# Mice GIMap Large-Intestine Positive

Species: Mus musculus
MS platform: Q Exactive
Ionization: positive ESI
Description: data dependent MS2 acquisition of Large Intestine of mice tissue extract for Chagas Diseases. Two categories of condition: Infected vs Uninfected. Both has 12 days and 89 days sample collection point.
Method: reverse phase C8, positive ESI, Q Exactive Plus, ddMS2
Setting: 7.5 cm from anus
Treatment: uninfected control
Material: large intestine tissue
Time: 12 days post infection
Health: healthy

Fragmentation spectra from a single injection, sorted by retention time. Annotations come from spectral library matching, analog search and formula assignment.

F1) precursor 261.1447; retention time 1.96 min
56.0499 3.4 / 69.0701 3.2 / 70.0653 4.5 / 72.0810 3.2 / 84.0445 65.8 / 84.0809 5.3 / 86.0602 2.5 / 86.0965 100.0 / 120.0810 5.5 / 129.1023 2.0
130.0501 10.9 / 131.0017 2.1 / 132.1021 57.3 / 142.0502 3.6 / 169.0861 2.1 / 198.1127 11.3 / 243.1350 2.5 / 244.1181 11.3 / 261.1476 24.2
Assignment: Putatively gamma-Glutamylleucine (C11H20N2O5, [M+H]+): CC(C)CC(N=C(O)CCC(N)C(=O)O)C(=O)O Stereochemistry is not determined.
Fragment ions: 56.0499 C3H6N+; 84.0445 C4H6NO+; 86.0602 C4H8NO+; 86.0965 C5H12N+; 130.0501 C5H8NO3+; 132.1021 C6H14NO2+; 142.0502 C6H8NO3+; 169.0861 C9H13O3+ (C2H8N2O2 lost); 198.1127 C10H16NO3+ (CH5NO2 lost); 243.1350 C11H19N2O4+ (H2O lost); 244.1181 C11H18NO5+ (NH3 lost); 261.1476 precursor

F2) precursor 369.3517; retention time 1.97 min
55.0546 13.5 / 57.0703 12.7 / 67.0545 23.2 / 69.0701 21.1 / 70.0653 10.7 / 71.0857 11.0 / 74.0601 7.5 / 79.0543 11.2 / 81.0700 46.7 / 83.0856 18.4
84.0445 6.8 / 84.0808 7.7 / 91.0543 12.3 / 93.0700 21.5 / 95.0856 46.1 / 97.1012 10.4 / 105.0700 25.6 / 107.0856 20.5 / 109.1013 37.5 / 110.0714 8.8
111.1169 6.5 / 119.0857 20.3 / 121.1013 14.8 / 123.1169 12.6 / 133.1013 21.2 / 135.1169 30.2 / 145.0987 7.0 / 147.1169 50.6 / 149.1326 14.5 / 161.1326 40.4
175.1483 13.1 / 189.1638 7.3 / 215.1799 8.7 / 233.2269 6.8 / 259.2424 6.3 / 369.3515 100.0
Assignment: Level 4: C27H45+.
Fragment ions: 55.0546 C4H7+; 57.0703 C4H9+; 67.0545 C5H7+; 69.0701 C5H9+; 71.0857 C5H11+; 79.0543 C6H7+; 81.0700 C6H9+; 83.0856 C6H11+; 91.0543 C7H7+; 93.0700 C7H9+; 95.0856 C7H11+; 97.1012 C7H13+; 105.0700 C8H9+; 107.0856 C8H11+; 109.1013 C8H13+; 111.1169 C8H15+; 119.0857 C9H11+; 121.1013 C9H13+; 123.1169 C9H15+; 133.1013 C10H13+; 135.1169 C10H15+; 147.1169 C11H15+; 149.1326 C11H17+; 161.1326 C12H17+; 175.1483 C13H19+; 189.1638 C14H21+; 215.1799 C16H23+; 233.2269 C17H29+; 259.2424 C19H31+; 369.3515 precursor

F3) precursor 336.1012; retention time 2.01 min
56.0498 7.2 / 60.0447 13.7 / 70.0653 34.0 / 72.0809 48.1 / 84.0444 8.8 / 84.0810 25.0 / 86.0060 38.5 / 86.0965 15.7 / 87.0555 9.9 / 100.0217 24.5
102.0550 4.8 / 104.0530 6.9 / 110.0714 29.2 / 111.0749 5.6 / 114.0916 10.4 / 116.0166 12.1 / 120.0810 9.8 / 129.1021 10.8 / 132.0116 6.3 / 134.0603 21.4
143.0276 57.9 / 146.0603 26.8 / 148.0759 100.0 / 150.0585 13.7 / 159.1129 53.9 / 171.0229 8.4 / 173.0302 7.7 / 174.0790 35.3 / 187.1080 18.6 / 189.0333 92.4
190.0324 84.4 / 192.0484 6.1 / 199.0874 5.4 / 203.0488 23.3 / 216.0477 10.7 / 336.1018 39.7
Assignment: Ion C15H18N3O4S+, likely [M+H]+ of C15H17N3O4S; structure open. Estimated probability 0.93.
Candidates for C15H17N3O4S [M+H]+, with the chance of each: 0.23 O=C(O)CNC(=O)C1CSC(Cc2c[nH]c3ccc(O)cc23)N1 (in silico); 0.77 other
Fragment ions: 56.0498 C3H6N+; 60.0447 C2H6NO+; 70.0653 C4H8N+; 72.0809 C4H10N+; 84.0444 C4H6NO+; 84.0810 C5H10N+; 86.0060 C3H4NS+; 86.0965 C5H12N+; 87.0555 C3H7N2O+; 100.0217 C4H6NS+; 102.0550 C4H8NO2+; 104.0530 C4H10NS+; 110.0714 C5H8N3+; 114.0916 C6H12NO+; 116.0166 C4H6NOS+; 120.0810 C8H10N+; 129.1021 C6H13N2O+; 132.0116 C4H6NO2S+; 134.0603 C8H8NO+; 143.0276 C5H7N2OS+; 146.0603 C9H8NO+; 148.0759 C9H10NO+; 150.0585 C5H12NO2S+; 174.0790 C10H10N2O+•; 190.0324 C10H8NOS+; 192.0484 C10H10NOS+; 199.0874 C12H11N2O+; 203.0488 C7H11N2O3S+; 216.0477 C12H10NOS+; 336.1018 precursor

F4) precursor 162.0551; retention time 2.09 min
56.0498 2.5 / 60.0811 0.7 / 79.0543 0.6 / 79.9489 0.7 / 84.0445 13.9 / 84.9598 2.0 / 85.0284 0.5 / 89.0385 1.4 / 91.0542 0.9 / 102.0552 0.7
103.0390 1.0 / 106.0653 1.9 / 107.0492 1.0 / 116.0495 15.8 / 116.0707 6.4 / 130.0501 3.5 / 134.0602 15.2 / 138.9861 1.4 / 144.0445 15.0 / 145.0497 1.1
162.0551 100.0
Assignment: Ion C9H8NO2+, likely [M+H]+ of C9H7NO2; structure open. Estimated probability 0.89.
Candidates for C9H7NO2 [M+H]+, with the chance of each: 0.10 2,8-Quinolinediol, O=c1ccc2cccc(O)c2[nH]1; 0.10 Quinoline-4,8-diol, Oc1ccnc2c(O)cccc12; 0.04 3-hydroxy-1H-quinolin-2-one, O=c1[nH]c2ccccc2cc1O; 0.04 4,6-Dihydroxyquinoline, O=c1cc[nH]c2ccc(O)cc12; 0.03 1,5-isoquinolinediol, O=c1[nH]ccc2c(O)cccc12; 0.69 other
Fragment ions: 79.0543 C6H7+ (C3HNO2 lost); 89.0385 C7H5+ (C2H3NO2 lost); 91.0542 C7H7+ (C2HNO2 lost); 106.0653 C7H8N+ (C2O2 lost); 107.0492 C7H7O+ (C2HNO lost); 116.0495 C8H6N+ (CH2O2 lost); 134.0602 C8H8NO+ (CO lost); 144.0445 C9H6NO+ (H2O lost); 162.0551 precursor

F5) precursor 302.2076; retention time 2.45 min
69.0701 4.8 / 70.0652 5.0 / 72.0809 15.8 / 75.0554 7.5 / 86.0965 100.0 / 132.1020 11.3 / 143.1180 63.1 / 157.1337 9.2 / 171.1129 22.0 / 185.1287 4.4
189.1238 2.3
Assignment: Ion C14H28N3O4+, likely [M+H]+ of C14H27N3O4; structure open. Estimated probability 0.97.
Candidates for C14H27N3O4 [M+H]+, with the chance of each: 0.17 Gly-Ile-Ile, CCC(C)C(NC(=O)C(NC(=O)CN)C(C)CC)C(=O)O; 0.05 Gly-Leu-Ile, CCC(C)C(NC(=O)C(CC(C)C)NC(=O)CN)C(=O)O; 0.04 Gly-Ile-Leu, CCC(C)C(NC(=O)CN)C(=O)NC(CC(C)C)C(=O)O; 0.74 other
Fragment ions: 69.0701 C5H9+; 70.0652 C4H8N+; 72.0809 C4H10N+; 75.0554 C2H7N2O+; 86.0965 C5H12N+; 132.1020 C6H14NO2+; 143.1180 C7H15N2O+; 157.1337 C8H17N2O+; 171.1129 C8H15N2O2+; 185.1287 C9H17N2O2+

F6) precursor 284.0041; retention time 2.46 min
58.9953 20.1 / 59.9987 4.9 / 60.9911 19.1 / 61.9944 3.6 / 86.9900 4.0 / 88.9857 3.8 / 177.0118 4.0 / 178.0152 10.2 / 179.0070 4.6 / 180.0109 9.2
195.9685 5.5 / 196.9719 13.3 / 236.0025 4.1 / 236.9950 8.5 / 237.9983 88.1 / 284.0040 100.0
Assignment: Unassigned.

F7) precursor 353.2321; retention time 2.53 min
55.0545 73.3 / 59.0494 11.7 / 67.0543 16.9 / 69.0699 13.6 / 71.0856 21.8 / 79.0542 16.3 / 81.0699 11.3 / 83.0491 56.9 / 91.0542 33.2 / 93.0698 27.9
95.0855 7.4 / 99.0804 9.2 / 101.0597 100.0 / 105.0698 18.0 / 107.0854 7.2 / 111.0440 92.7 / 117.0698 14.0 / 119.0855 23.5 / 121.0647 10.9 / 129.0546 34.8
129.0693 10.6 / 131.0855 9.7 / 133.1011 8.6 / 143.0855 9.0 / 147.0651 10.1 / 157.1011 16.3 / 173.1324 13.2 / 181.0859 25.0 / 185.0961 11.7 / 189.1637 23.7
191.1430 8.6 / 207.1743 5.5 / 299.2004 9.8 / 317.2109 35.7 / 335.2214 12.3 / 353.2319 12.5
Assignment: Composition C20H33O5+; not identified further. Estimated probability 1.00.
Fragment ions: 55.0545 C4H7+; 59.0494 C3H7O+; 67.0543 C5H7+; 69.0699 C5H9+; 71.0856 C5H11+; 79.0542 C6H7+; 81.0699 C6H9+; 83.0491 C5H7O+; 91.0542 C7H7+; 93.0698 C7H9+; 95.0855 C7H11+; 99.0804 C6H11O+; 101.0597 C5H9O2+; 105.0698 C8H9+; 107.0854 C8H11+; 111.0440 C6H7O2+; 117.0698 C9H9+; 119.0855 C9H11+; 121.0647 C8H9O+; 129.0546 C6H9O3+; 129.0693 C10H9+; 131.0855 C10H11+; 133.1011 C10H13+; 143.0855 C11H11+; 147.0651 C6H11O4+; 157.1011 C12H13+; 173.1324 C13H17+; 181.0859 C10H13O3+; 185.0961 C13H13O+; 189.1637 C14H21+; 191.1430 C13H19O+; 207.1743 C14H23O+; 299.2004 C20H27O2+ (3 H2O lost); 317.2109 C20H29O3+ (2 H2O lost); 335.2214 C20H31O4+ (H2O lost); 353.2319 precursor

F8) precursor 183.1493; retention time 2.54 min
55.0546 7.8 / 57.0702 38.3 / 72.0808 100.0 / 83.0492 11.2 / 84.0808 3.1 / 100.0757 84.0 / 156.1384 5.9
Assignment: Composition C10H19N2O+; not identified further. Estimated probability 1.00.
Fragment ions: 55.0546 C4H7+; 57.0702 C4H9+; 72.0808 C4H10N+; 83.0492 C5H7O+; 100.0757 C5H10NO+ (C5H9N lost); 156.1384 C9H18NO+ (HCN lost)

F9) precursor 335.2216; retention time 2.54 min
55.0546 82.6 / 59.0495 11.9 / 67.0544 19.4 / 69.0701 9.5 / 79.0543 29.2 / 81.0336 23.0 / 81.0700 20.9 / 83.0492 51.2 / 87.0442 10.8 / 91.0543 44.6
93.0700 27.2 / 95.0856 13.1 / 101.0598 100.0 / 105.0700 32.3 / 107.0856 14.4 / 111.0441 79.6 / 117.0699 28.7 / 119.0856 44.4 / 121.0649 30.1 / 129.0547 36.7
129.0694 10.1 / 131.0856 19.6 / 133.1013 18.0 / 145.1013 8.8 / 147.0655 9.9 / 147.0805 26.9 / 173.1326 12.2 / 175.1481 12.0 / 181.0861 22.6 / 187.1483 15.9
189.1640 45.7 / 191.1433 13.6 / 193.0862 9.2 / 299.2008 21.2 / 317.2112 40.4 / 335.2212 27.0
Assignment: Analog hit: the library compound | CCC=CCC(O)C=CC1C(O)CC2OC(=CCCCC(=O)O)CC21 | [M+H]+ | delta -15.9949 | -O. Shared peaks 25, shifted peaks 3. So [M+H]+ of C20H30O4. The formula is firmer than the structure.
Fragment ions: 55.0546 C4H7+; 67.0544 C5H7+; 69.0701 C5H9+; 79.0543 C6H7+; 81.0700 C6H9+; 83.0492 C5H7O+; 91.0543 C7H7+; 93.0700 C7H9+; 95.0856 C7H11+; 101.0598 C5H9O2+; 105.0700 C8H9+; 107.0856 C8H11+; 111.0441 C6H7O2+; 117.0699 C9H9+; 119.0856 C9H11+; 121.0649 C8H9O+; 129.0547 C6H9O3+; 129.0694 C10H9+; 131.0856 C10H11+; 147.0655 C6H11O4+; 147.0805 C10H11O+; 181.0861 C10H13O3+; 187.1483 C14H19+; 299.2008 C20H27O2+ (2 H2O lost); 317.2112 C20H29O3+ (H2O lost); 335.2212 precursor

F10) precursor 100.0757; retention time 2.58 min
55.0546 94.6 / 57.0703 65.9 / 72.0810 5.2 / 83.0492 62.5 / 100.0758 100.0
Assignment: Composition C5H10NO+; not identified further. Estimated probability 1.00.
Fragment ions: 55.0546 C4H7+ (CH3NO lost); 57.0703 C4H9+ (HNCO lost); 72.0810 C4H10N+ (CO lost); 83.0492 C5H7O+ (NH3 lost); 100.0758 precursor

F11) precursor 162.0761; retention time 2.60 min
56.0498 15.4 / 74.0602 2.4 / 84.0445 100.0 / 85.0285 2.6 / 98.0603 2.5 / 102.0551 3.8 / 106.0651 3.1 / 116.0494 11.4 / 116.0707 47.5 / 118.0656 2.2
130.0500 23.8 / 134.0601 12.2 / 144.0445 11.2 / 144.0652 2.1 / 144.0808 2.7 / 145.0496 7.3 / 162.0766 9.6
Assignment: Level 2: Glutamic acid gamma methyl ester | C6H11NO4 | [M+H]+ | O=C(O)C(N)CCC(=O)OC Regioisomers cannot be ruled out by MS2.
Fragment ions: 56.0498 C3H6N+; 84.0445 C4H6NO+ (C2H6O3 lost); 85.0285 C4H5O2+ (C2H7NO2 lost); 98.0603 C5H8NO+ (CH2O2 + H2O lost); 102.0551 C4H8NO2+ (C2H4O2 lost); 116.0707 C5H10NO2+ (CH2O2 lost); 130.0500 C5H8NO3+ (CH4O lost); 144.0652 C6H10NO3+ (H2O lost); 145.0496 C6H9O4+ (NH3 lost); 162.0766 precursor

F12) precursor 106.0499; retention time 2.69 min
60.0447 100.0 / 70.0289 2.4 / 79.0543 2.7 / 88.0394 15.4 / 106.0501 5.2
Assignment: Composition C3H8NO3+; not identified further. Likely class: Carboxylic acids and derivatives. Estimated probability 1.00.
Fragment ions: 60.0447 C2H6NO+ (CH2O2 lost); 88.0394 C3H6NO2+ (H2O lost); 106.0501 precursor

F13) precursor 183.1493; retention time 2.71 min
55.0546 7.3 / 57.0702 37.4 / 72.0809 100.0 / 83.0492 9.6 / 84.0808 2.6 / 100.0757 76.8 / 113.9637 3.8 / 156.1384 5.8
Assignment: Composition C10H19N2O+; not identified further. Estimated probability 1.00.
Fragment ions: 55.0546 C4H7+; 57.0702 C4H9+; 72.0809 C4H10N+; 83.0492 C5H7O+; 100.0757 C5H10NO+ (C5H9N lost); 156.1384 C9H18NO+ (HCN lost)

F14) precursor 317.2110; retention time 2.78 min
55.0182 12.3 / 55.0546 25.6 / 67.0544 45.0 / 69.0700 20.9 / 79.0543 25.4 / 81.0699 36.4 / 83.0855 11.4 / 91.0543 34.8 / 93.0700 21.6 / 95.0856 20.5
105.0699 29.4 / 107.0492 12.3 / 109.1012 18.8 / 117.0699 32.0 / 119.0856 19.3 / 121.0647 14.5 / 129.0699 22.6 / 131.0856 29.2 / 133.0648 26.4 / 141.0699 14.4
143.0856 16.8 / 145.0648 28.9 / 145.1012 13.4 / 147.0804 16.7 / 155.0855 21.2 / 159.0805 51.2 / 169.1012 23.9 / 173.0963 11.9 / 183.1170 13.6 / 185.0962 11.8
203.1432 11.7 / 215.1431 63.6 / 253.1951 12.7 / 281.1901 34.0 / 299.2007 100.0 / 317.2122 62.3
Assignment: Composition C20H29O3+; not identified further. Estimated probability 1.00.
Fragment ions: 55.0182 C3H3O+; 55.0546 C4H7+; 67.0544 C5H7+; 69.0700 C5H9+; 79.0543 C6H7+; 81.0699 C6H9+; 83.0855 C6H11+; 91.0543 C7H7+; 93.0700 C7H9+; 95.0856 C7H11+; 105.0699 C8H9+; 107.0492 C7H7O+; 109.1012 C8H13+; 117.0699 C9H9+; 119.0856 C9H11+; 121.0647 C8H9O+; 129.0699 C10H9+; 131.0856 C10H11+; 133.0648 C9H9O+; 141.0699 C11H9+; 143.0856 C11H11+; 145.0648 C10H9O+; 145.1012 C11H13+; 147.0804 C10H11O+; 155.0855 C12H11+; 159.0805 C11H11O+; 169.1012 C13H13+; 173.0963 C12H13O+; 183.1170 C14H15+; 185.0962 C13H13O+; 203.1432 C14H19O+; 215.1431 C15H19O+; 253.1951 C19H25+ (CH2O2 + H2O lost); 281.1901 C20H25O+ (2 H2O lost); 299.2007 C20H27O2+ (H2O lost); 317.2122 precursor

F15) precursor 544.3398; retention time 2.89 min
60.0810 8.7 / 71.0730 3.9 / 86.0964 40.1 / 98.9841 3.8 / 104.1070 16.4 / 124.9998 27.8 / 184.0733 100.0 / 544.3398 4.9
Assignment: Composition C26H52NNaO7P+; not identified further. Likely class: Glycerophospholipids. Another ion of the same compound would help confirm this. Estimated probability 0.94.
Fragment ions: 60.0810 C3H10N+; 86.0964 C5H12N+; 104.1070 C5H14NO+; 544.3398 precursor

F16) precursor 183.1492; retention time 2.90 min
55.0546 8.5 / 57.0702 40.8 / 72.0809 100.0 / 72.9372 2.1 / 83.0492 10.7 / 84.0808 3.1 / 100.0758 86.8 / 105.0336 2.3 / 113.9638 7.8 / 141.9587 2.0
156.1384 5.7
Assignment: Composition C10H19N2O+; not identified further. Estimated probability 1.00.
Fragment ions: 55.0546 C4H7+; 57.0702 C4H9+; 72.0809 C4H10N+; 83.0492 C5H7O+; 100.0758 C5H10NO+ (C5H9N lost); 156.1384 C9H18NO+ (HCN lost)

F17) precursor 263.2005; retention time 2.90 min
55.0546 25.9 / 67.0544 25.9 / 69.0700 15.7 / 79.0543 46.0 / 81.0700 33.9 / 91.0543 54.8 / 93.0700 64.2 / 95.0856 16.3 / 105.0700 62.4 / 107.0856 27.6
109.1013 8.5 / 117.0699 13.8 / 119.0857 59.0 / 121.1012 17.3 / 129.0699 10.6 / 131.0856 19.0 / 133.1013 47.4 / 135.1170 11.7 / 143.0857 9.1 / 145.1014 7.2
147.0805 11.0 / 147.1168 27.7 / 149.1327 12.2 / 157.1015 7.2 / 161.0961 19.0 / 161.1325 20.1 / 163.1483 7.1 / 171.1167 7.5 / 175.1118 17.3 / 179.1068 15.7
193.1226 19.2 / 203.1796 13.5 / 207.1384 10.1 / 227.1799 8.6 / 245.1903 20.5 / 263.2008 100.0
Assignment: Composition C17H27O2+; not identified further. Estimated probability 1.00.
Fragment ions: 55.0546 C4H7+; 67.0544 C5H7+; 69.0700 C5H9+; 79.0543 C6H7+; 81.0700 C6H9+; 91.0543 C7H7+; 93.0700 C7H9+; 95.0856 C7H11+; 105.0700 C8H9+; 107.0856 C8H11+; 109.1013 C8H13+; 117.0699 C9H9+; 119.0857 C9H11+; 121.1012 C9H13+; 129.0699 C10H9+; 131.0856 C10H11+; 133.1013 C10H13+; 135.1170 C10H15+; 143.0857 C11H11+; 145.1014 C11H13+; 147.0805 C10H11O+; 147.1168 C11H15+; 149.1327 C11H17+; 161.0961 C11H13O+; 161.1325 C12H17+; 163.1483 C12H19+; 175.1118 C12H15O+ (C5H12O lost); 179.1068 C11H15O2+ (C6H12 lost); 193.1226 C12H17O2+ (C5H10 lost); 203.1796 C15H23+ (C2H4O2 lost); 207.1384 C13H19O2+ (C4H8 lost); 227.1799 C17H23+ (2 H2O lost); 245.1903 C17H25O+ (H2O lost); 263.2008 precursor

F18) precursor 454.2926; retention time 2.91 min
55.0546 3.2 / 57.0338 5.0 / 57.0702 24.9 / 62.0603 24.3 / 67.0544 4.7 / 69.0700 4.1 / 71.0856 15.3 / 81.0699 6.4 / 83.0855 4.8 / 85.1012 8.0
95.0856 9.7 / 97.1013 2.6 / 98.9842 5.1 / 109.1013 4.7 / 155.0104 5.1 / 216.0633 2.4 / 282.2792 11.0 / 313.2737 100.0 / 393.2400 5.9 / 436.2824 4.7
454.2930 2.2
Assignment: [M+H]+ of LPE 16:0, C21H44NO7P (rule-based lipid annotation). The spectrum gives chain length, not branching or attachment site.
Fragment ions: 57.0338 C3H5O+; 57.0702 C4H9+; 62.0603 C2H8NO+; 67.0544 C5H7+; 69.0700 C5H9+; 71.0856 C5H11+; 81.0699 C6H9+; 83.0855 C6H11+; 85.1012 C6H13+; 95.0856 C7H11+; 98.9842 H4O4P+; 109.1013 C8H13+; 155.0104 C3H8O5P+; 282.2792 C18H36NO+; 313.2737 C19H37O3+; 393.2400 C19H38O6P+ (C2H7NO lost); 436.2824 C21H43NO6P+ (H2O lost); 454.2930 precursor
